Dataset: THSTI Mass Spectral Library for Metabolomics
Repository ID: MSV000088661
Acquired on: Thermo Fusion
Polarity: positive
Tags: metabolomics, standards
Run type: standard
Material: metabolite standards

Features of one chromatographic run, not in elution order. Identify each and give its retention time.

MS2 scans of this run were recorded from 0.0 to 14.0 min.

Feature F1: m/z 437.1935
large (> 15 %): 437.1943 [C24H30NaO6+ precursor] | small (≤ 15 %): 90.9772	159.0786 [C9H12NaO+]	303.1207 [C15H20NaO5+]
Feature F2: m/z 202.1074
large (> 15 %): 95.0499 [C6H7O+]	96.0815 [C6H10N+]	98.0239 [C4H4NO2+]	113.0606 [C6H9O2+ loss of C3H7NO2]	116.0344 [C4H6NO3+ loss of C5H10O]	124.0759 [C7H10NO+ loss of C2H6O3]	142.0864 [C7H12NO2+ loss of C2H4O2] | small (≤ 15 %): 78.8763	85.0653 [C5H9O+]	86.0971 [C5H12N+]	103.0762 [C5H11O2+ loss of C4H5NO2]	113.0567	130.0874 [C6H12NO2+ loss of C3H4O2]	202.1083 [C9H16NO4+ precursor]
Feature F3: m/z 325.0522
large (> 15 %): 116.0167 [C4H6NOS+]	120.9956 [C3H5O3S+]	122.0272 [C3H8NO2S+]	162.0222 [C5H8NO3S+]	164.0378 [C5H10NO3S+] | small (≤ 15 %): 118.0323 [C4H8NOS+]	120.0116 [C3H6NO2S+]	131.9938	146.0272 [C5H8NO2S+]	153.9993 [C3H8NO2S2+]	163.0259	177.9993 [C5H8NO2S2+]
Feature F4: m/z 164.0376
large (> 15 %): 76.0222 [C2H6NS+ loss of C3H4O3]	86.9907 [C3H3OS+ loss of C2H7NO2]	90.9480	105.0007 [C3H5O2S+ loss of C2H5NO]	122.0272 [C3H8NO2S+ loss of C2H2O]	138.0301 | small (≤ 15 %): 85.0404	90.0181 [C2H4NO3+ loss of C3H6S]	91.0581	91.9559	93.0092	94.0409	100.0225 [C4H6NS+ loss of CH2O2 + H2O]	108.9593
Feature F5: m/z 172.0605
large (> 15 %): 84.0451 [C4H6NO+ loss of C3H4O3]	130.0500 [C5H8NO3+ loss of C2H2O] | small (≤ 15 %): 102.0559 [C4H8NO2+ loss of C3H2O2]	114.9724
Feature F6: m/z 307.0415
large (> 15 %): 116.0175 [C4H6NOS+]	122.0272 [C3H8NO2S+]	162.0221 [C5H8NO3S+]	164.0389 [C5H10NO3S+] | small (≤ 15 %): 89.9583	120.9960 [C3H5O3S+]	146.0279 [C5H8NO2S+]	177.9998 [C5H8NO2S2+]
Feature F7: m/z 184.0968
large (> 15 %): 95.0499 [C6H7O+ loss of C3H7NO2]	96.0810 [C6H10N+ loss of C3H4O3]	124.0758 [C7H10NO+ loss of C2H4O2] | small (≤ 15 %): 53.9203	113.0601	116.9726	141.0327	163.9736
Feature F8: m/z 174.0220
large (> 15 %): 92.0503 [C6H6N+ loss of H2O3S]	108.0447 [C6H6NO+ loss of H2O2S]	113.9639 [C3NO2S+ loss of C3H8O] | small (≤ 15 %): 80.0501	90.9482	91.0426	95.8700	114.9722	149.1570
Feature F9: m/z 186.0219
large (> 15 %): 95.0499 [C6H7O+ loss of CHNO2S]	104.0497 [C7H6N+ loss of H2O3S]	168.0114 [C7H6NO2S+ loss of H2O] | small (≤ 15 %): 92.0501	96.0450	105.0455	105.0580	186.0219 [C7H8NO3S+ precursor]
Feature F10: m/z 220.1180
large (> 15 %): 98.0239 [C4H4NO2+]	103.0756 [C5H11O2+]	116.0344 [C4H6NO3+]	124.0760 [C7H10NO+ loss of C2H8O4]	142.0864 [C7H12NO2+ loss of C2H6O3] | small (≤ 15 %): 96.0809 [C6H10N+]	100.0395 [C4H6NO2+]	112.0758	113.0599 [C6H9O2+]	131.0704 [C6H11O3+ loss of C3H7NO2]	160.0969 [C7H14NO3+ loss of C2H4O2]	166.0864	184.0969 [C9H14NO3+ loss of 2 H2O]	202.1074 [C9H16NO4+ loss of H2O]

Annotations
F1 (437.1935): Ion formula C24H30NaO6+; adduct and structure open. Confidence 0.94. Retention 9.9 min.
Structure candidates for C24H30O6 [M+Na]+, most likely first: CCc1ccc(C2OC3COC(c4ccc(CC)cc4)OC3C(C(O)CO)O2)cc1 0.07; Dimethyldibenzylidene sorbitol, Cc1ccc(C2OC3COC(c4ccc(C)c(C)c4)OC3C(C(O)CO)O2)cc1C 0.04; Cc1ccc(C2OC3COC(c4ccc(C)cc4C)OC3C(C(O)CO)O2)c(C)c1 0.04; Cc1cc(C)cc(C2OC3COC(c4cc(C)cc(C)c4)OC3C(C(O)CO)O2)c1 0.03; none of these 0.82
F2 (202.1074): Ion formula C9H16NO4+; adduct and structure open. Confidence 1.00. Retention 5.0 min.
Structure candidates for C9H17NO5 [M+H-H2O]+, most likely first: pantothenic acid, CC(C)(CO)C(O)C(=O)NCCC(=O)O 0.30; none of these 0.70
F3 (325.0522): Level 2: N,N'-Diacetyl-L-cystine | C10H16N2O6S2 | [M+H]+ | CC(=O)NC(CSSCC(NC(C)=O)C(=O)O)C(=O)O. Class: Organic acids and derivatives > Carboxylic acids and derivatives. Retention 5.0 min.
F4 (164.0376): C5H10NO3S+; most likely C5H9NO3S as [M+H]+. No structure assigned. Class: Carboxylic acids and derivatives. Retention 3.5 min.
Structure candidates for C5H9NO3S [M+H]+, most likely first: N-acetyl-l-cysteine, CC(=O)NC(CS)C(=O)O 0.33; none of these 0.67
F5 (172.0605): Ion formula C7H10NO4+; adduct and structure open. Retention 2.1 min.
Structure candidates, most likely first: 1-acetyl-5-oxopyrrolidine-2-carboxylic acid, CC(=O)N1C(=O)CCC1C(=O)O as [M+H]+ 0.12; N-acetyl-dl-glutamic acid, CC(=O)NC(CCC(=O)O)C(=O)O as [M+H-H2O]+ 0.03; none of these 0.85
F6 (307.0415): Ion formula C10H15N2O5S2+; adduct and structure open. Class: Carboxylic acids and derivatives. Confidence 0.97. Retention 5.0 min.
Structure candidates for C10H16N2O6S2 [M+H-H2O]+, most likely first: N,N'-Diacetyl-L-cystine, CC(=O)NC(CSSCC(NC(C)=O)C(=O)O)C(=O)O 0.30; CC(=O)NC(CSSCC(NC(C)=O)C(=O)O)OC=O 0.04; none of these 0.66
F7 (184.0968): Ion formula C9H14NO3+; adduct and structure open. Possibly formed in the source. Confidence 1.00. Retention 5.0 min.
F8 (174.0220): Aniline-2-sulfonic acid, Nc1ccccc1S(=O)(=O)O; C6H7NO3S, [M+H]+. No standard was run. Class: Benzene and substituted derivatives. Retention 2.4 min.
Structure candidates for C6H7NO3S [M+H]+, most likely first: Aniline-2-sulfonic acid, Nc1ccccc1S(=O)(=O)O 0.92; 1H-azepine-2-sulfonic acid, O=S(=O)(O)C1=CC=CC=CN1 0.03; none of these 0.05
F9 (186.0219): C7H8NO3S+; most likely C7H7NO3S as [M+H]+. No structure assigned. Confidence 0.75. Retention 4.6 min.
Structure candidates for C7H7NO3S [M+H]+, most likely first: C=Nc1ccccc1S(=O)(=O)O (in silico) 0.11; 2-methanimidoylbenzenesulfonic acid, N=Cc1ccccc1S(=O)(=O)O 0.03; none of these 0.86
F10 (220.1180): pantothenic acid, CC(C)(CO)C(O)C(=O)NCCC(=O)O; C9H17NO5, [M+H]+. No standard was run. Class: Organooxygen compounds. Confidence 0.90. Retention 5.0 min.
Structure candidates for C9H17NO5 [M+H]+, most likely first: pantothenic acid, CC(C)(CO)C(O)C(=O)NCCC(=O)O 0.90; none of these 0.10
